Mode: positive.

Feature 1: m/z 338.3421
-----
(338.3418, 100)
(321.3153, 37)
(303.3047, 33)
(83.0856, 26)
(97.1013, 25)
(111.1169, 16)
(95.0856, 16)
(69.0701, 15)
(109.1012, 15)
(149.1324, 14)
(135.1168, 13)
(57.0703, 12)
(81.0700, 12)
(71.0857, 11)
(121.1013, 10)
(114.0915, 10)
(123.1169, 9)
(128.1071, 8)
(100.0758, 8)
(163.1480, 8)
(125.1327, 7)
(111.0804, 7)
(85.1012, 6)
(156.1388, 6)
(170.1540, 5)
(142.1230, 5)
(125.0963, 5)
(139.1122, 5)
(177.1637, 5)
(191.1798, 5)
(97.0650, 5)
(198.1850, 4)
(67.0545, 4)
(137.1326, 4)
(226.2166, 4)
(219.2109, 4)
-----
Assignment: C22H43NO, seen as [M+H]+: FA 22:1 amide. Double-bond position and branching are not determined. Belongs to fatty acid amide.
Peak assignments: 338.3418 = C22H44NO+ precursor; 321.3153 = C22H41O+ loss of NH3; 303.3047 = C22H39+ loss of H2O + NH3; 226.2166 = C14H28NO+ loss of C8H16; 198.1850 = C12H24NO+ loss of C10H20; 177.1637 = C13H21+ loss of C9H23NO; 170.1540 = C10H20NO+ loss of C12H24; 163.1480 = C12H19+ loss of C10H25NO; 156.1388 = C9H18NO+ loss of C13H26; 149.1324 = C11H17+ loss of C11H27NO; 142.1230 = C8H16NO+ loss of C14H28; 139.1122 = C9H15O+ loss of C13H29N; 137.1326 = C10H17+; 135.1168 = C10H15+; 128.1071 = C7H14NO+; 125.1327 = C9H17+; 125.0963 = C8H13O+; 123.1169 = C9H15+; 121.1013 = C9H13+; 114.0915 = C6H12NO+; 111.1169 = C8H15+; 111.0804 = C7H11O+; 109.1012 = C8H13+; 100.0758 = C5H10NO+; 97.1013 = C7H13+; 97.0650 = C6H9O+; 95.0856 = C7H11+; 85.1012 = C6H13+; 83.0856 = C6H11+; 81.0700 = C6H9+; 71.0857 = C5H11+; 69.0701 = C5H9+; 67.0545 = C5H7+; 57.0703 = C4H9+

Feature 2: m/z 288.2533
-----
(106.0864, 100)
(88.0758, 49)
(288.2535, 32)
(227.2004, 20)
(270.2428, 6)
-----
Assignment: Lauryl diethanolamide, C16H33NO3, [M+H]+, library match (level 2). SMILES C(CC)CCCCCCCCC(=O)N(CCO)CCO Branching and double-bond position are not determined by this spectrum. Compound class: Lipids and lipid-like molecules > Fatty Acyls.
Peak assignments: 288.2535 = C16H34NO3+ precursor; 270.2428 = C16H32NO2+ loss of H2O; 227.2004 = C14H27O2+ loss of C2H7NO; 106.0864 = C4H12NO2+ loss of C12H22O; 88.0758 = C4H10NO+

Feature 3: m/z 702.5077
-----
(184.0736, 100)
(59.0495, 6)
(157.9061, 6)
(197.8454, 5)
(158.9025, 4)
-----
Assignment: Fragments are those of a phosphatidylcholine. Mass fits PC 30:2, C38H72NO8P, as [M+H]+. Only the total of carbons and double bonds is known.
Peak assignments: 184.0736 = C5H15NO4P+; 59.0495 = C3H7O+

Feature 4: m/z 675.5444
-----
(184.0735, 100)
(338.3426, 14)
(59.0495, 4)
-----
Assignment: Fragments are those of a sphingomyelin. Mass fits SM 32:1;O2, C37H75N2O6P, as [M+H]+. Sum composition; the individual chains are not resolved.
Peak assignments: 338.3426 = C22H44NO+; 184.0735 = C5H15NO4P+

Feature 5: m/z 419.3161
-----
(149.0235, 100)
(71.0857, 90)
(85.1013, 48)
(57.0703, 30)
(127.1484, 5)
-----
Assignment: Level 4: C26H43O4+.
Peak assignments: 149.0235 = C8H5O3+; 127.1484 = C9H19+; 85.1013 = C6H13+; 71.0857 = C5H11+; 57.0703 = C4H9+

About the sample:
Organism: Homo sapiens
MS platform: Thermo Q Exactive Orbitrap
Sample metadata: material: LNCaP AI cells; extract: butanol-methanol (1:1); method: positive polarity, reversed-phase C18; strain: LNCaP AI; chromatography: Reversed phase; Acquity CSH C18 (100 x 2.1mm, 1.7um)
Project: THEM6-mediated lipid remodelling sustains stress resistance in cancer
